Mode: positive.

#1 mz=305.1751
305.175:100[precursor] 151.076:33[C9H11O2+ loss of C9H14O2] 287.165:32[C18H23O3+ loss of H2O] 245.154:18[C16H21O2+ loss of C2H4O2] 259.170:16[C17H23O2+ loss of CH2O2] 203.107:16[C13H15O2+ loss of C5H10O2] 231.102:15[C14H15O3+ loss of C4H10O] 109.101:14[C8H13+ loss of C10H12O4] 161.096:13[C11H13O+ loss of C7H12O3] 189.128:13[C13H17O+ loss of C5H8O3] 269.154:12[C18H21O2+ loss of 2 H2O] 227.143:12[C16H19O+ loss of C2H6O3] 157.102:12[C12H13+ loss of C6H12O4] 109.065:12[C7H9O+ loss of C11H16O3] 185.133:12[C14H17+ loss of C4H8O4] 133.101:11[C10H13+ loss of C8H12O4] 199.112:11[C14H15O+ loss of C4H10O3] 185.096:11[C13H13O+ loss of C5H12O3] 159.117:11[C12H15+ loss of C6H10O4] 171.117:11[C13H15+ loss of C5H10O4] 95.086:11[C7H11+] 207.138:11[C13H19O2+ loss of C5H6O2] 245.118:10[C15H17O3+ loss of C3H8O] 107.086:10[C8H11+ loss of C10H14O4] 121.065:10[C8H9O+ loss of C10H16O3] 119.086:10[C9H11+ loss of C9H14O4] 241.159:10[C17H21O+ loss of CH2O2 + H2O] 123.080:10[C8H11O+ loss of C10H14O3]
Assignment: Composition C18H25O4+; not identified further. Confidence 1.00. RT = 453 s

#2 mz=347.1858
347.186:100[precursor] 329.176:54[C20H25O4+ loss of H2O] 283.170:34[C19H23O2+ loss of CH2O2 + H2O] 301.181:29[C19H25O3+ loss of CH2O2] 269.154:29[C18H21O2+ loss of C2H6O3] 287.165:26[C18H23O3+ loss of C2H4O2] 311.165:26[C20H23O3+ loss of 2 H2O] 107.086:24[C8H11+] 93.070:24[C7H9+] 157.102:23[C12H13+ loss of C8H14O5] 329.139:23 145.101:23[C11H13+] 227.107:22[C15H15O2+ loss of C5H12O3] 159.117:22[C12H15+ loss of C8H12O5] 119.086:21[C9H11+] 95.086:21[C7H11+] 81.070:21[C6H9+] 133.102:20[C10H13+] 171.117:20[C13H15+ loss of C7H12O5] 287.129:20[C17H19O4+ loss of C3H8O] 199.112:19[C14H15O+ loss of C6H12O4] 135.081:19[C9H11O+] 149.097:19[C10H13O+ loss of C10H14O4] 121.101:19[C9H13+] 255.139:18[C17H19O2+ loss of C3H8O3] 269.118:18[C17H17O3+ loss of C3H10O2] 161.097:18[C11H13O+ loss of C9H14O4] 173.097:18[C12H13O+ loss of C8H14O4]
Assignment: Composition C20H27O5+; not identified further. Confidence 1.00. RT = 453 s

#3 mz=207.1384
207.138:100[precursor] 149.096:44[C10H13O+ loss of C3H6O] 147.117:43[C11H15+ loss of C2H4O2] 165.128:41[C11H17O+ loss of C2H2O] 109.065:40[C7H9O+ loss of C6H10O] 189.128:37[C13H17O+ loss of H2O] 119.086:35[C9H11+ loss of C4H8O2] 123.117:34[C9H15+ loss of C4H4O2] 85.029:30[C4H5O2+ loss of C9H14] 111.081:30[C7H11O+ loss of C6H8O] 189.091:29 147.081:29[C10H11O+ loss of C3H8O] 161.096:26[C11H13O+ loss of C2H6O] 105.070:24[C8H9+ loss of C5H10O2] 133.101:24[C10H13+ loss of C3H6O2] 161.133:23[C12H17+ loss of CH2O2] 175.076:23 171.117:21[C13H15+ loss of 2 H2O] 107.086:21[C8H11+ loss of C5H8O2] 121.101:21[C9H13+ loss of C4H6O2] 123.081:20[C8H11O+ loss of C5H8O] 151.076:20[C9H11O2+ loss of C4H8] 95.049:16[C6H7O+ loss of C7H12O] 109.101:12[C8H13+ loss of C5H6O2] 91.054:12[C7H7+ loss of C6H12O2] 165.091:12[C10H13O2+ loss of C3H6] 179.107:11[C11H15O2+ loss of C2H4] 93.070:10[C7H9+ loss of C6H10O2]
Assignment: Composition C13H19O2+; not identified further. Confidence 1.00. RT = 454 s

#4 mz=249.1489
95.049:100[C6H7O+ loss of C9H14O2] 249.149:49[precursor] 119.086:14[C9H11+ loss of C6H10O3] 203.143:13[C14H19O+ loss of CH2O2] 231.138:13[C15H19O2+ loss of H2O] 111.081:13[C7H11O+ loss of C8H10O2] 207.138:12[C13H19O2+ loss of C2H2O] 153.091:10[C9H13O2+ loss of C6H8O] 165.091:10[C10H13O2+ loss of C5H8O] 189.128:9[C13H17O+ loss of C2H4O2] 107.086:9[C8H11+ loss of C7H10O3] 83.086:8[C6H11+ loss of C9H10O3] 147.081:8[C10H11O+ loss of C5H10O2] 189.091:7[C12H13O2+ loss of C3H8O] 161.096:7[C11H13O+ loss of C4H8O2] 191.107:6[C12H15O2+ loss of C3H6O] 175.112:6[C12H15O+ loss of C3H6O2] 133.101:6[C10H13+ loss of C5H8O3] 185.133:6[C14H17+ loss of CH2O2 + H2O] 145.101:6[C11H13+ loss of C4H8O3] 109.065:5[C7H9O+ loss of C8H12O2] 175.076:5[C11H11O2+ loss of C4H10O] 93.070:5[C7H9+ loss of C8H12O3] 121.101:5[C9H13+ loss of C6H8O3] 137.096:5[C9H13O+ loss of C6H8O2] 231.103:5 123.044:5[C7H7O2+ loss of C8H14O] 161.133:5[C12H17+ loss of C3H4O3]
Assignment: Composition C15H21O3+; not identified further. Confidence 1.00. RT = 454 s

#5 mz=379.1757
379.176:100[precursor] 301.144:67[C18H21O4+ loss of C2H6O3] 129.055:59[C6H9O3+] 361.165:54[C20H25O6+ loss of H2O] 241.123:45[C16H17O2+ loss of C4H10O5] 255.138:45[C17H19O2+ loss of C3H8O5] 119.086:44[C9H11+] 361.203:44 107.086:43[C8H11+] 213.128:41[C15H17O+ loss of C5H10O6] 109.065:41[C7H9O+] 135.081:41[C9H11O+] 161.096:40[C11H13O+] 315.160:40[C19H23O4+ loss of CH2O2 + H2O] 121.101:40[C9H13+] 343.154:40[C20H23O5+ loss of 2 H2O] 319.155:39[C18H23O5+ loss of C2H4O2] 95.086:39[C7H11+] 109.101:38[C8H13+] 147.081:38[C10H11O+] 81.070:37[C6H9+] 187.111:37[C13H15O+ loss of C7H12O6] 227.107:37[C15H15O2+ loss of C5H12O5] 145.101:37[C11H13+] 273.149:36[C17H21O3+ loss of C3H6O4] 159.081:36[C11H11O+] 301.180:36[C19H25O3+ loss of CH2O4] 95.049:36[C6H7O+]
Assignment: Likely formula C20H26O7 ([M+H]+, ion C20H27O7+). Confidence 0.86. RT = 457 s

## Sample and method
Source given for the study: environmental samples
Acquired on: Q Exactive
Study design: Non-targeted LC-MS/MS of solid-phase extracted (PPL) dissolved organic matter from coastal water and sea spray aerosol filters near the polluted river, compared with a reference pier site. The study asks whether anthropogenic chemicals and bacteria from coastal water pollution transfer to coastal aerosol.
Preparation in this study: Water and aerosol filter extracts cleaned up by PPL solid-phase extraction, analysed by non-targeted LC-MS/MS on a Q Exactive.
Material: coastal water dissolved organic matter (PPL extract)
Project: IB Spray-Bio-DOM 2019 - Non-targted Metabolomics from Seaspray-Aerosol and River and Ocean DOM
